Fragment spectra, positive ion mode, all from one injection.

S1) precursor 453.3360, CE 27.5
67.0549 2 C5H7+
69.0707 3 C5H9+
81.0705 3 C6H9+
93.0704 2 C7H9+
95.0860 7 C7H11+
105.0703 2 C8H9+
107.0859 3 C8H11+
109.1015 4 C8H13+
119.0858 5 C9H11+
121.1015 3 C9H13+
123.1169 2 C9H15+
133.1012 3 C10H13+
135.1169 2 C10H15+
145.1009 2 C11H13+
159.1168 2 C12H15+
173.1327 2 C13H17+
183.1166 2 C14H15+
185.1322 3 C14H17+
189.1278 2 C13H17O+
231.1378 2 C15H19O2+
435.3262 3 C30H43O2+ loss of H2O
453.3362 100 C30H45O3+ (precursor)
-> Composition C30H45O3+; not identified further.

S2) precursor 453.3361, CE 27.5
67.0549 12 C5H7+
69.0706 15 C5H9+
81.0705 25 C6H9+
93.0704 13 C7H9+
95.0860 35 C7H11+
107.0859 19 C8H11+
109.1014 18 C8H13+
119.0857 16 C9H11+
121.1013 16 C9H13+
133.1012 21 C10H13+
135.0804 12 C9H11O+
137.1326 12 C10H17+
145.1010 13 C11H13+
147.1167 12 C11H15+
159.1168 12 C12H15+
243.2108 16 C18H27+
257.2260 27 C19H29+
269.2260 14 C20H29+
297.1852 18 C20H25O2+
417.3152 20 C30H41O+ loss of 2 H2O
435.3257 81 C30H43O2+ loss of H2O
453.3368 100 C30H45O3+ (precursor)
-> Composition C30H45O3+; not identified further.

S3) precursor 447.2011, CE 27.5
166.0625 14 C9H10O3+•
181.0858 48 C10H13O3+
188.0830 8
204.0785 8
219.1015 18 C13H15O3+
231.1016 11 C14H15O3+
241.0866 6
261.1123 6 C15H17O4+
269.0818 9 C16H13O4+
284.1046 20 C17H16O4+•
285.0757 9 C16H13O5+
300.0994 13 C17H16O5+•
312.0997 5
315.1226 10 C18H19O5+
343.1174 32 C19H19O6+
358.1408 100 C20H22O6+•
359.1453 6
365.1383 8 C22H21O5+ loss of C2H10O3
371.1486 8 C21H23O6+ loss of C3H8O2
380.1615 14 C23H24O5+•
411.1795 18 C24H27O6+ loss of 2 H2O
429.1906 9 C24H29O7+ loss of H2O
-> [M+H]+ of C24H30O8. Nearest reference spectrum epiyangambin, COc1cc(C2OCC3C(c4cc(OC)c(OC)c(OC)c4)OCC23)cc(OC)c1OC; the fit is partial, so an isomer is as likely. Compound class: Lignans, neolignans and related compounds / Furanoid lignans.

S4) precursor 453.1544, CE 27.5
81.0717 6
107.0509 5
109.0288 5 C6H5O2+
119.0494 6 C8H7O+
123.0442 59 C7H7O2+
131.0492 7 C9H7O+
135.0442 8 C8H7O2+
137.0597 8 C8H9O2+
139.0389 13 C7H7O3+
147.0441 16 C9H7O2+
151.0390 34 C8H7O3+
163.0391 6 C9H7O3+
165.0547 12 C9H9O3+
169.0509 6
177.0547 7 C10H9O3+
184.0733 12 C9H12O4+•
193.0496 11 C10H9O4+
207.0652 6 C11H11O4+
216.0754 5
285.0761 6 C16H13O5+
301.1080 5 C17H17O5+
303.0862 100 C16H15O6+
-> Likely formula C25H24O8 ([M+H]+, ion C25H25O8+). Likely class: Flavonoids.

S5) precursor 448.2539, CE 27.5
55.0551 12 C4H7+
56.0504 14 C3H6N+
69.0342 16 C4H5O+
81.0705 13 C6H9+
83.0862 11 C6H11+
85.0291 21 C4H5O2+
97.0287 13 C5H5O2+
98.0969 13 C6H12N+
107.0859 19 C8H11+
109.0652 14 C7H9O+
121.1014 20 C9H13+
153.0183 23 C7H5O4+
204.0866 23 C8H14NO5+
209.1539 18 C13H21O2+
222.0973 22 C8H16NO6+
250.1802 51 C15H24NO2+
251.1637 16 C15H23O3+
268.1906 85 C15H26NO3+
286.2005 13 C15H28NO4+
287.0547 26
430.2441 29 C21H36NO8+ loss of H2O
448.2539 100 C21H38NO9+ (precursor)
-> Best ion formula, uncertain: C21H38NO9+.

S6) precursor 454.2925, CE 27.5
57.0707 19 C4H9+
62.0608 25 C2H8NO+
71.0863 13 C5H11+
81.0706 6 C6H9+
83.0861 5 C6H11+
85.1018 7 C6H13+
95.0860 8 C7H11+
98.9847 6 H4O4P+
109.1015 5 C8H13+
155.0100 5 C3H8O5P+
282.2790 13 C18H36NO+
313.2734 100 C19H37O3+
393.2393 7 C19H38O6P+ loss of C2H7NO
436.2806 5
-> Lipid: LPE 16:0 (C21H44NO7P, [M+H]+).

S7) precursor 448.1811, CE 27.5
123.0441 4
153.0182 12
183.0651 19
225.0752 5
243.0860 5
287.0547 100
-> No confident match or formula.

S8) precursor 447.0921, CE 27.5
153.0183 11 C7H5O4+
203.0340 5 C11H7O4+
255.0284 4
273.0393 4 C14H9O6+
286.0467 5
297.0392 14 C16H9O6+
313.0340 26 C16H9O7+
314.0419 8
329.0292 9 C16H9O8+
341.0654 7 C18H13O7+
343.0447 100 C17H11O8+
351.0490 5 C19H11O7+ loss of C2H8O4
369.0606 7 C19H13O8+ loss of C2H6O3
393.0602 39 C21H13O8+ loss of 3 H2O
411.0709 21 C21H15O9+ loss of 2 H2O
447.0921 33 C21H19O11+ (precursor)
-> Composition C21H19O11+; not identified further.

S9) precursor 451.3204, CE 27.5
67.0549 2 C5H7+
69.0706 4 C5H9+
81.0705 5 C6H9+
95.0860 6 C7H11+
107.0859 3 C8H11+
109.1014 3 C8H13+
121.1014 2 C9H13+
137.1326 2 C10H17+
187.1121 2 C13H15O+
201.1273 2 C14H17O+
211.1121 2 C15H15O+
213.1274 5 C15H17O+
223.1117 6 C16H15O+
227.1429 6 C16H19O+
237.1271 2 C17H17O+
247.1326 5 C15H19O3+
253.1587 2 C18H21O+
283.1326 8 C18H19O3+
361.2523 3 C26H33O+ loss of C4H10O2
391.3016 2
421.2737 3 C28H37O3+ loss of C2H6
451.3205 100 C30H43O3+ (precursor)
-> Composition C30H43O3+; not identified further.
Candidates for C30H44O4 [M+H-H2O]+, with the chance of each: 3-oxoglycyrrhetinic acid, CC1(C(=O)O)CCC2(C)CCC3(C)C(=CC(=O)C4C5(C)CCC(=O)C(C)(C)C5CCC43C)C2C1, p=20%; COC1(C)C2=CC=C3C(C)(CCC4(C)C5CC(C)(CO)CCC5(C)CCC34C)C2=CC(=O)C1O, p=4%; ganoderic acid TR 1, CC(=CCCC(C)C1CC(O)C2(C)C3=CCC4C(C)(C)C(=O)CCC4(C)C3=CCC12C)C(=O)O, p=4%; none of these, p=72%

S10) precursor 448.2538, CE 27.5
67.0550 12 C5H7+
69.0343 37 C4H5O+
81.0705 45 C6H9+
85.0291 11 C4H5O2+
93.0704 12 C7H9+
95.0860 17 C7H11+
105.0702 15 C8H9+
107.0858 11 C8H11+
123.1170 100 C9H15+
129.0547 60 C6H9O3+
133.1012 15 C10H13+
145.1010 14 C11H13+
147.1168 16 C11H15+
153.0182 26 C7H5O4+
161.1324 32 C12H17+
173.1326 16 C13H17+
219.1377 12 C14H19O2+
237.1485 29 C14H21O3+
239.1641 26 C14H23O3+
251.1638 16 C15H23O3+
269.1747 53 C15H25O4+
303.0494 17
-> Likely formula C21H34O9 ([M+NH4]+, ion C21H38NO9+).

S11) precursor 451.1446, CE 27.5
81.0340 4 C5H5O+
85.0290 5 C4H5O2+
109.0286 5 C6H5O2+
127.0392 7 C6H7O3+
143.0339 5 C6H7O4+
153.0182 100 C7H5O4+
171.0288 11 C7H7O5+
315.0706 14 C13H15O9+
-> Composition C18H27O13+; not identified further.

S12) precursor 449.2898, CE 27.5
55.0551 19 C4H7+
57.0343 13 C3H5O+
67.0549 77 C5H7+
69.0706 27 C5H9+
71.0498 13 C4H7O+
79.0549 65 C6H7+
81.0705 77 C6H9+
83.0498 15 C5H7O+
83.0861 14 C6H11+
91.0547 36 C7H7+
93.0703 74 C7H9+
95.0496 14 C6H7O+
95.0859 25 C7H11+
97.0651 13 C6H9O+
107.0858 48 C8H11+
121.1012 22 C9H13+
135.1167 42 C10H15+
149.1324 28 C11H17+
159.1172 13 C12H15+
195.1378 13 C12H19O2+
303.0489 16
449.2896 100 C26H41O6+ (precursor)
-> Composition C26H41O6+; not identified further.

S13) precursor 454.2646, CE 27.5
55.0187 10 C3H3O+
57.0343 15 C3H5O+
61.0293 16 C2H5O2+
69.0343 36 C4H5O+
69.0706 10 C5H9+
71.0499 6 C4H7O+
73.0291 74 C3H5O2+
81.0343 8 C5H5O+
83.0860 5 C6H11+
85.0290 100 C4H5O2+
97.0289 60 C5H5O2+
99.0446 5 C5H7O2+
109.0288 8 C6H5O2+
115.0393 28 C5H7O3+
127.0391 30 C6H7O3+
133.0496 32 C5H9O4+
145.0495 45 C6H9O4+
150.0764 5 C5H12NO4+
163.0601 18 C6H11O5+
223.0603 8 C11H11O5+
241.0701 9 C11H13O6+
259.0812 10
-> Likely formula C20H36O10 ([M+NH4]+, ion C20H40NO10+). Likely class: Fatty Acyls.

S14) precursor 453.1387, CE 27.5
81.0341 5 C5H5O+
85.0290 6 C4H5O2+
109.0288 5 C6H5O2+
123.0442 14 C7H7O2+
127.0392 8 C6H7O3+
139.0390 5 C7H7O3+
143.0341 6 C6H7O4+
153.0182 100 C7H5O4+
171.0286 10 C7H7O5+
291.0506 10 C14H11O7+
297.0602 5 C13H13O8+
315.0703 10 C13H15O9+
-> Likely formula C21H24O11 ([M+H]+, ion C21H25O11+).
Candidates for C21H24O11 [M+H]+, with the chance of each: O=C(OCC1OC(Oc2ccc(CCO)cc2)C(O)C(O)C1O)c1cc(O)c(O)c(O)c1, p=10%; 6'-O-Galloylsalidroside, O=C(OCC1OC(OCCc2ccc(O)cc2)C(O)C(O)C1O)c1cc(O)c(O)c(O)c1, p=8%; none of these, p=82%

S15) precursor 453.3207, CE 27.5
55.0550 31 C4H7+
67.0550 43 C5H7+
69.0343 46 C4H5O+
69.0707 50 C5H9+
79.0548 26 C6H7+
81.0342 24 C5H5O+
81.0705 100 C6H9+
85.0290 85 C4H5O2+
91.0547 25 C7H7+
93.0704 62 C7H9+
95.0860 79 C7H11+
97.0288 28 C5H5O2+
105.0703 36 C8H9+
107.0859 57 C8H11+
109.1015 52 C8H13+
119.0856 36 C9H11+
121.1014 44 C9H13+
123.1168 26 C9H15+
127.0391 27 C6H7O3+
135.1168 28 C10H15+
149.1326 48 C11H17+
291.2682 66 C20H35O+
-> Composition C26H45O6+; not identified further.

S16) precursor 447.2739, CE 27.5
55.0551 21 C4H7+
67.0550 42 C5H7+
69.0706 11 C5H9+
79.0549 39 C6H7+
81.0341 39 C5H5O+
81.0705 29 C6H9+
83.0861 12 C6H11+
91.0547 34 C7H7+
93.0704 32 C7H9+
95.0496 29 C6H7O+
95.0860 15 C7H11+
97.1016 13 C7H13+
105.0701 24 C8H9+
107.0859 21 C8H11+
119.0857 17 C9H11+
129.0700 12 C10H9+
131.0855 14 C10H11+
135.1168 19 C10H15+
193.1223 15 C12H17O2+
355.2265 16 C23H31O3+ loss of C3H8O3
429.2595 16
447.2739 100 C26H39O6+ (precursor)
-> Composition C26H39O6+; not identified further.

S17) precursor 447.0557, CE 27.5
53.0395 9 C4H5+
69.0343 18 C4H5O+
73.0291 9 C3H5O2+
81.0342 16 C5H5O+
109.0289 13 C6H5O2+
127.0389 9 C6H7O3+
153.0184 11 C7H5O4+
237.0544 10 C15H9O3+
257.0082 16
259.0237 15 C13H7O6+
275.0173 14
285.0031 11
289.0340 33 C14H9O7+
303.0132 100
303.0497 63 C15H11O7+
315.0142 16
328.9930 21
331.0082 60
339.0500 12 C18H11O7+
367.0452 30 C19H11O8+ loss of CH4O4
411.0315 9
429.0448 20 C20H13O11+ loss of H2O
-> Composition C20H15O12+; not identified further. Likely class: Tannins.

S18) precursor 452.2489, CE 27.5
57.0343 19 C3H5O+
61.0292 20 C2H5O2+
67.0549 12 C5H7+
69.0343 38 C4H5O+
71.0499 16 C4H7O+
73.0291 90 C3H5O2+
81.0343 9 C5H5O+
81.0706 21 C6H9+
85.0290 100 C4H5O2+
97.0288 71 C5H5O2+
109.0290 8 C6H5O2+
115.0392 37 C5H7O3+
123.0443 10 C7H7O2+
123.1173 13 C9H15+
127.0390 37 C6H7O3+
133.0495 44 C5H9O4+
145.0495 47 C6H9O4+
147.0440 11 C9H7O2+
163.0602 17 C6H11O5+
223.0596 10 C11H11O5+
241.0708 10 C11H13O6+
259.0814 12
-> Likely formula C20H34O10 ([M+NH4]+, ion C20H38NO10+).

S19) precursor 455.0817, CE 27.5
85.0290 8 C4H5O2+
163.0390 11 C9H7O3+
177.0184 5 C9H5O4+
191.0339 25 C10H7O4+
205.0131 9
207.0287 5
219.0287 68 C11H7O5+
247.0238 15 C12H7O6+
249.0393 8
275.0182 4 C13H7O7+
293.0289 100 C13H9O8+
455.0826 6 C19H19O13+ (precursor)
-> Level 3: related to the [M+H]+ ion of 1,5,8-trihydroxy-3-[(2S,3R,4S,5S,6R)-3,4,5-trihydroxy-6-(hydroxymethyl)oxan-2-yl]oxyxanthen-9-one, O=c1c2c(O)cc(OC3OC(CO)C(O)C(O)C3O)cc2oc2c(O)ccc(O)c12, with +O2 (+31.9898 Da). That gives C19H18O13 ([M+H]+). Suggests two more oxygens. Treat the relationship as a lead only.

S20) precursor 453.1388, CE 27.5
85.0290 9 C4H5O2+
119.0494 5 C8H7O+
123.0442 51 C7H7O2+
139.0389 100 C7H7O3+
147.0440 17 C9H7O2+
163.0390 4 C9H7O3+
165.0546 11 C9H9O3+
273.0756 13 C15H13O5+
291.0854 16
-> Likely formula C21H24O11 ([M+H]+, ion C21H25O11+). Likely class: Flavonoids.
Candidates for C21H24O11 [M+H]+, with the chance of each: Catechin 7-O-glucopyranoside, OCC1OC(Oc2cc(O)c3c(c2)OC(c2ccc(O)c(O)c2)C(O)C3)C(O)C(O)C1O, p=50%; Catechin-5-O-glucoside, OCC1OC(Oc2cc(O)cc3c2CC(O)C(c2ccc(O)c(O)c2)O3)C(O)C(O)C1O, p=17%; Catechin 4'-O-glucopyranoside, OCC1OC(Oc2ccc(C3Oc4cc(O)cc(O)c4CC3O)cc2O)C(O)C(O)C1O, p=7%; Catechin 3'-glucoside, OCC1OC(Oc2cc(C3Oc4cc(O)cc(O)c4CC3O)ccc2O)C(O)C(O)C1O, p=5%; none of these, p=21%

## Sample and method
Source given for the study: Vernicia fordii
Instrument: Q Exactive
Dataset: Reference metabolome of Vernicia fordii, several tissues, redundant spectra removed
